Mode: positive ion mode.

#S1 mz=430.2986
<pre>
102.052=811
149.024=1477
151.025=638
151.077=433
166.053=10000 <C5H12NO3S+>
167.055=955
168.047=655 <C8H10NOS+>
191.108=505
205.124=466
292.263=922 <C19H34NO+ (C4H10O3S lost)>
320.295=2576 <C21H38NO+ (C2H6O3S lost)>
321.296=600
360.895=367
366.300=9385 <C22H40NO3+ (CH4OS lost)>
367.304=3477
368.309=422
386.342=472
389.360=394
412.287=994 <C23H42NO3S+ (H2O lost)>
427.363=561
430.299=5630 <precursor>
</pre>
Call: Ion C23H44NO4S+, likely [M+H]+ of C23H43NO4S; structure open. Likely class: Carboxylic acids and derivatives. (p = 0.96). Retention time: 8.0 min.

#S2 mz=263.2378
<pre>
95.085=717 <C7H11+ (C11H20O lost)>
97.066=299
105.070=463 <C8H9+ (C10H22O lost)>
107.087=511
109.100=1129 <C8H13+ (C10H18O lost)>
119.086=917
121.099=461
123.117=543 <C9H15+ (C9H16O lost)>
133.100=681 <C10H13+ (C8H18O lost)>
135.117=824 <C10H15+ (C8H16O lost)>
137.131=504 <C10H17+ (C8H14O lost)>
147.116=976 <C11H15+ (C7H16O lost)>
149.132=457 <C11H17+ (C7H14O lost)>
151.149=683 <C11H19+ (C7H12O lost)>
161.133=480 <C12H17+ (C6H14O lost)>
163.148=746 <C12H19+ (C6H12O lost)>
165.163=919 <C12H21+ (C6H10O lost)>
175.148=562 <C13H19+ (C5H12O lost)>
176.152=299
179.180=541
181.157=355
189.165=353
217.194=388 <C16H25+ (C2H6O lost)>
219.212=539
245.227=5459 <C18H29+ (H2O lost)>
246.229=1144
247.238=248
263.237=10000 <precursor>
</pre>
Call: Composition C18H31O+; not identified further. Likely class: Fatty Acyls. (p = 1.00). Retention time: 7.5 min.

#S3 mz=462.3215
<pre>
107.083=413
123.078=1137
151.075=10000 <C9H11O2+>
152.079=794
161.132=699 <C12H17+>
165.086=699
166.092=610
189.126=610
191.108=1493
205.123=820 <C13H17O2+>
292.301=635 <C20H38N+ (C7H6O5 lost)>
312.256=864
323.293=413 <C21H39O2+ (C6H5NO3 lost)>
324.252=839 <C19H34NO3+ (C8H10O2 lost)>
387.288=2211 <C25H39O3+ (C2H5NO2 lost)>
388.293=889
416.313=406
444.310=1608 <C27H42NO4+ (H2O lost)>
462.321=2369 <precursor>
</pre>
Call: Ion C27H44NO5+, likely [M+H]+ of C27H43NO5; structure open. (p = 0.97). Retention time: 7.6 min.
Possible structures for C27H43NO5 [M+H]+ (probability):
- Cc1c(O)cc2c(c1C)OC(C)(CCCC(C)CCCC(C)CCC(=O)NCC(=O)O)CC2 (in silico): 0.20
- other: 0.80

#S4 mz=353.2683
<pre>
95.087=1219
107.085=1189 <C8H11+>
109.101=1086 <C8H13+>
119.086=864 <C9H11+>
121.100=901 <C9H13+>
131.087=760
133.104=864
135.116=3384 <C10H15+>
145.100=2467 <C11H13+>
149.132=1130 <C11H17+>
151.113=798
151.147=539 <C11H19+>
159.114=1426
160.115=598
161.130=1226
163.150=1388
173.131=923
175.148=591 <C13H19+ (C8H18O4 lost)>
177.164=2238 <C13H21+ (C8H16O4 lost)>
187.148=739 <C14H19+ (C7H18O4 lost)>
233.227=1034 <C17H29+ (C4H8O4 lost)>
243.211=4380 <C18H27+ (C3H10O4 lost)>
244.217=1300
261.221=10000 <C18H29O+ (C3H8O3 lost)>
262.224=2673
279.232=879 <C18H31O2+ (C3H6O2 lost)>
335.256=2179 <C21H35O3+ (H2O lost)>
353.268=4822 <precursor>
</pre>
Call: Composition C21H37O4+; not identified further. Likely class: Fatty Acyls. (p = 1.00). Retention time: 8.2 min.

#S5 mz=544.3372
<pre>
104.106=1304 <C5H14NO+>
146.981=1096 <C2H5NaO4P+>
164.996=199
176.985=196
267.268=217 <C18H35O+>
339.288=1171 <C21H39O3+>
340.294=235
441.238=800 <C21H39NaO6P+ (C5H13NO lost)>
485.262=2106 <C23H43NaO7P+ (C3H9N lost)>
486.266=1074
541.319=332
544.337=10000 <precursor>
</pre>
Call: Ion C26H52NNaO7P+, likely [M+Na]+ of C26H52NO7P; structure open. Likely class: Glycerophospholipids. (p = 0.96). Retention time: 7.2 min.

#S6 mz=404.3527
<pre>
103.054=586 <C8H7+>
105.070=567 <C8H9+>
109.102=640
123.044=497 <C7H7O2+>
123.117=628 <C9H15+>
131.049=1807 <C9H7O+>
131.086=682 <C10H11+>
133.102=618 <C10H13+>
135.119=688
145.064=1080 <C10H9O+>
149.059=3840 <C9H9O2+>
149.134=679
151.074=2489
159.079=577 <C11H11O+>
159.116=720 <C12H15+>
163.076=3186 <C10H11O2+>
175.144=532
177.091=1304 <C11H13O2+>
189.163=577 <C14H21+>
201.162=599
203.179=676 <C15H23+>
255.215=561
283.242=545
367.337=2632
368.338=1077
385.346=2595
386.350=755
404.352=10000 <precursor>
</pre>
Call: Composition C26H46NO2+; not identified further. (p = 0.91). Retention time: 8.0 min.

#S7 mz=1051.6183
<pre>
106.049=2115 <C3H8NO3+>
155.009=1453 <C5H3N2O4+>
156.009=466
173.019=933 <C5H5N2O5+>
211.044=496 <C6H11O8+>
242.042=699 <C6H13NO7P+>
260.052=789 <C6H15NO8P+>
267.265=933
341.304=10000 <C21H41O3+>
342.305=2629
343.311=771
343.350=706
354.301=1405 <C21H40NO3+>
421.269=3635
422.276=1411 <C20H40NO8+>
508.307=1076
526.313=8237
527.317=2983
528.320=651
548.292=442
1051.620=1482 <precursor>
</pre>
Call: Composition C48H97N2O18P2+; not identified further. Likely class: Glycerophospholipids. (p = 0.95). Retention time: 7.7 min.

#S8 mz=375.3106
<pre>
95.087=276
107.085=654 <C8H11+>
109.101=422 <C8H13+>
111.116=380
121.067=262
121.102=943
123.117=318
135.116=1261 <C10H15+>
143.106=255
149.133=1227 <C11H17+>
150.134=296
151.151=539
163.149=320
165.162=461
191.178=344
247.242=2615 <C18H31+ (C3H12O5 lost)>
248.244=412
265.252=10000 <C18H33O+ (C3H10O4 lost)>
266.254=1487
267.260=432
283.263=1522 <C18H35O2+ (C3H8O3 lost)>
284.271=276
339.290=6582 <C21H39O3+ (2 H2O lost)>
340.292=1174
341.294=623
357.300=2435 <C21H41O4+ (H2O lost)>
358.303=513
359.308=348
</pre>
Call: Composition C21H43O5+; not identified further. (p = 1.00). Retention time: 7.4 min.

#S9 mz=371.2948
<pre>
104.071=595
107.086=693 <C8H11+>
108.091=638
115.075=627 <C6H11O2+>
121.100=868 <C9H13+>
133.100=721 <C10H13+>
135.118=917
145.100=999 <C11H13+>
149.131=1031
159.115=901
161.132=1833 <C12H17+>
163.149=759
167.101=590
175.148=1926 <C13H19+ (C12H20O2 lost)>
177.159=655
183.113=622
187.145=884
189.163=988 <C14H21+ (C11H18O2 lost)>
201.163=1987 <C15H21+ (C10H18O2 lost)>
207.140=737
215.177=1512
225.162=595 <C17H21+ (C8H18O2 lost)>
229.195=879 <C17H25+ (C8H14O2 lost)>
243.211=633 <C18H27+ (C7H12O2 lost)>
262.186=895
289.216=1643 <C19H29O2+ (C6H10 lost)>
339.264=671
371.296=10000 <precursor>
</pre>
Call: Composition C25H39O2+; not identified further. (p = 0.99). Retention time: 7.5 min.

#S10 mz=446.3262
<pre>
97.065=231
103.054=635 <C8H7+>
109.102=403 <C8H13+>
120.081=10000 <C8H10N+>
121.084=1207
122.093=201
131.049=427 <C9H7O+>
133.100=237
135.116=220
141.124=211
149.058=536
149.135=210
151.108=199
155.144=204
166.086=9736 <C9H12NO2+>
167.089=1232
168.087=192
245.149=1818
245.229=262
246.153=393
263.236=434 <C18H31O+ (C9H13NO3 lost)>
382.309=963 <C26H40NO+ (CH2O2 + H2O lost)>
383.311=224
410.305=353
411.314=276
428.315=3477 <C27H42NO3+ (H2O lost)>
429.317=1346
430.318=235
</pre>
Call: The ion is best explained as C27H44NO4+. Retention time: 7.7 min.

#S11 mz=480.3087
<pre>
104.107=10000 <C5H14NO+>
125.000=3167 <C2H6O4P+>
155.007=1709
165.094=4146
184.074=8164 <C5H15NO4P+>
339.289=4473 <C21H39O3+ (C2H8NO4P lost)>
425.337=2939
426.346=2588
480.306=2462 <precursor>
</pre>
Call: Composition C23H47NO7P+; not identified further. Likely class: Glycerophospholipids. (p = 1.00). Retention time: 7.2 min.

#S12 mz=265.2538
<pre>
91.054=135
93.070=278 <C7H9+ (C11H24O lost)>
95.086=632 <C7H11+ (C11H22O lost)>
97.064=140
97.101=197 <C7H13+ (C11H20O lost)>
107.085=687 <C8H11+ (C10H22O lost)>
109.100=523 <C8H13+ (C10H20O lost)>
111.079=408
111.117=283 <C8H15+ (C10H18O lost)>
121.101=812 <C9H13+ (C9H20O lost)>
123.116=377 <C9H15+ (C9H18O lost)>
125.095=256
135.117=1233 <C10H15+ (C8H18O lost)>
137.133=414 <C10H17+ (C8H16O lost)>
149.132=1005 <C11H17+ (C7H16O lost)>
150.138=229
151.148=270 <C11H19+ (C7H14O lost)>
163.148=818 <C12H19+ (C6H14O lost)>
165.163=301 <C12H21+ (C6H12O lost)>
169.159=238 <C11H21O+ (C7H12 lost)>
177.164=457 <C13H21+ (C5H12O lost)>
191.180=419 <C14H23+ (C4H10O lost)>
195.173=202 <C13H23O+ (C5H10 lost)>
205.194=169
209.190=170
247.242=4863 <C18H31+ (H2O lost)>
248.247=721
265.253=10000 <precursor>
</pre>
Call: Composition C18H33O+; not identified further. Likely class: Fatty Acyls. (p = 1.00). Retention time: 8.1 min.

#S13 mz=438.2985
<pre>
98.984=235 <H4O4P+>
105.070=97
124.015=179 <C2H7NO3P+>
126.025=91
140.065=109
142.026=222 <C2H9NO4P+>
155.009=686 <C3H8O5P+>
156.016=118
198.050=266
199.051=121
239.235=97
266.284=3811 <C18H36N+ (C3H9O6P lost)>
267.288=945
268.290=275
284.296=1957 <C18H38NO+ (C3H7O5P lost)>
284.338=160
285.295=292
297.282=91
364.265=152
365.272=131
395.254=360
396.258=95
420.287=1543 <C21H43NO5P+ (H2O lost)>
421.292=549
438.299=10000 <precursor>
</pre>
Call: C21H44NO6P, [M+H]+: LPE O-16:1 or an isomer (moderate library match). Double-bond position and branching are not determined. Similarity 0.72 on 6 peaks. Retention time: 7.1 min.

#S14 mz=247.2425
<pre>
93.069=371
95.084=870
105.074=428
107.085=1288 <C8H11+ (C10H20 lost)>
109.100=845 <C8H13+ (C10H18 lost)>
121.101=1262 <C9H13+ (C9H18 lost)>
123.115=585
124.087=356
135.117=1201 <C10H15+ (C8H16 lost)>
149.133=2773 <C11H17+ (C7H14 lost)>
150.141=377
163.149=1328
165.165=687
177.163=1450 <C13H21+ (C5H10 lost)>
177.197=346
191.180=977 <C14H23+ (C4H8 lost)>
247.243=10000 <precursor>
</pre>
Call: Composition C18H31+; not identified further. (p = 0.98). Retention time: 8.1 min.

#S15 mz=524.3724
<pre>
104.105=149
125.000=407 <C2H6O4P+>
184.074=10000 <C5H15NO4P+>
185.076=588
341.303=285
506.358=185
524.372=3479 <precursor>
</pre>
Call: Composition C26H55NO7P+; not identified further. Likely class: Glycerophospholipids. (p = 1.00). Retention time: 7.8 min.

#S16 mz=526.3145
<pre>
98.984=920 <H4O4P+>
106.049=567 <C3H8NO3+>
109.101=123
123.116=105
155.010=1224 <C3H8O5P+>
173.020=790 <C3H10O6P+>
186.016=106
242.042=199
260.053=367
267.268=160
280.298=103
308.294=243
309.294=105
341.305=10000 <C21H41O3+ (C3H8NO6P lost)>
342.308=1909
343.310=255
354.299=1062 <C21H40NO3+ (C3H9O6P lost)>
355.303=257
421.272=2485 <C21H42O6P+ (C3H7NO3 lost)>
422.275=651
423.274=177
508.301=1294 <C24H47NO8P+ (H2O lost)>
509.305=418
526.313=1046 <precursor>
</pre>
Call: Composition C24H49NO9P+; not identified further. (p = 1.00). Retention time: 7.7 min.

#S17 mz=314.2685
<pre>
95.087=410
96.091=426
109.101=1538 <C8H13+>
132.101=10000 <C6H14NO2+ (C12H22O lost)>
133.105=631
135.118=410
165.163=383
183.174=653 <C12H23O+ (C6H13NO2 lost)>
184.177=351
263.235=712
268.264=1268 <C17H34NO+ (CH2O2 lost)>
269.270=464
279.230=750
296.257=459 <C18H34NO2+ (H2O lost)>
297.247=453
314.269=1252 <precursor>
</pre>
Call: Ion C18H36NO3+, likely [M+H]+ of C18H35NO3; structure open. Likely class: Carboxylic acids and derivatives. (p = 0.95). Retention time: 7.9 min.
Possible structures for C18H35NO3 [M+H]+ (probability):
- 2-(dodecanoylamino)-3-methylpentanoic acid, CCCCCCCCCCCC(=O)NC(C(=O)O)C(C)CC: 0.06
- 2-(dodecanoylamino)-4-methylpentanoic acid, CCCCCCCCCCCC(=O)NC(CC(C)C)C(=O)O: 0.05
- other: 0.89

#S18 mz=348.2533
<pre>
103.054=547 <C8H7+>
107.048=152
120.081=7588 <C8H10N+>
121.083=839
131.048=434 <C9H7O+>
149.059=196 <C9H9O2+ (C12H25NO lost)>
166.086=10000 <C9H12NO2+ (C12H22O lost)>
167.089=1046
183.174=446 <C12H23O+ (C9H11NO2 lost)>
302.247=259 <C20H32NO+ (CH2O2 lost)>
330.241=138
348.252=500 <precursor>
</pre>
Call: [M+H]+ of N-Dodecanoylphenylalanine (C21H33NO3); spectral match. CCCCCCCCCCCC(=O)NC(Cc1ccccc1)C(=O)O Branching and double-bond position are not determined by this spectrum. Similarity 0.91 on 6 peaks. Retention time: 7.9 min.

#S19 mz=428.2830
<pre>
102.053=471
149.025=3008
151.021=659 <C8H7OS+>
156.062=775
166.053=10000 <C5H12NO3S+>
167.056=493
168.047=732 <C8H10NOS+>
288.267=645 <C20H34N+ (C3H8O4S lost)>
290.245=536
318.279=2544 <C21H36NO+ (C2H6O3S lost)>
319.284=870
322.305=812
364.283=9907 <C22H38NO3+ (CH4OS lost)>
365.290=2087 <C22H39NO3+•>
366.286=775
410.269=1102
425.346=1340
426.352=515
428.283=2754 <precursor>
</pre>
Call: Ion C23H42NO4S+, likely [M+H]+ of C23H41NO4S; structure open. Likely class: Carboxylic acids and derivatives. (p = 0.97). Retention time: 7.3 min.

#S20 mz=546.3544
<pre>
104.107=2776 <C5H14NO+>
105.110=199
109.100=88
123.116=132
146.982=1920 <C2H5NaO4P+>
164.990=165
165.091=158
176.992=206 <C3H7NaO5P+>
184.073=141
221.022=151
296.945=86
341.305=1891 <C21H41O3+>
342.310=593
343.313=202
443.252=285 <C21H41NaO6P+ (C5H13NO lost)>
487.279=2820 <C23H45NaO7P+ (C3H9N lost)>
488.282=788
489.290=132
506.362=124
543.846=199
544.343=119
546.353=10000 <precursor>
</pre>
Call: [M+Na]+ of C26H54NO7P. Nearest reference: LPC 18:0; the fit is partial. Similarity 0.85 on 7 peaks. Retention time: 8.0 min.

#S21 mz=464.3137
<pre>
109.097=257
155.010=875 <C3H8O5P+>
198.053=353
249.254=421
292.299=3059 <C20H38N+ (C3H9O6P lost)>
293.301=980
294.303=353
310.311=1803 <C20H40NO+ (C3H7O5P lost)>
310.366=261
311.317=586
312.324=434
390.274=498
397.282=253
446.303=682 <C23H45NO5P+ (H2O lost)>
447.303=582
464.313=10000 <precursor>
</pre>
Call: Ion C23H47NO6P+, likely [M+H]+ of C23H46NO6P; structure open. (p = 0.96). Retention time: 7.4 min.
Possible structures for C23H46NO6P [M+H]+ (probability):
- CCCCCC=CCC=CCCCCCCCCNCCOP(=O)(O)OCC(O)CO (in silico): 0.14
- other: 0.86

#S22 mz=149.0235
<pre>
121.029=2561 <C7H5O2+ (CO lost)>
122.034=345
123.966=488
149.023=10000 <precursor>
</pre>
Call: Composition C8H5O3+; not identified further. (p = 0.94). Retention time: 7.8 min.

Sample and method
Organism: Homo sapiens
Mass spectrometer: maXis
Study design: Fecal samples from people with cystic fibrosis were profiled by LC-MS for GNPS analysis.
Clinical group: cystic fibrosis
Material: feces
Title: CF Fecal study
Tags: cystic fibrosis, fecal
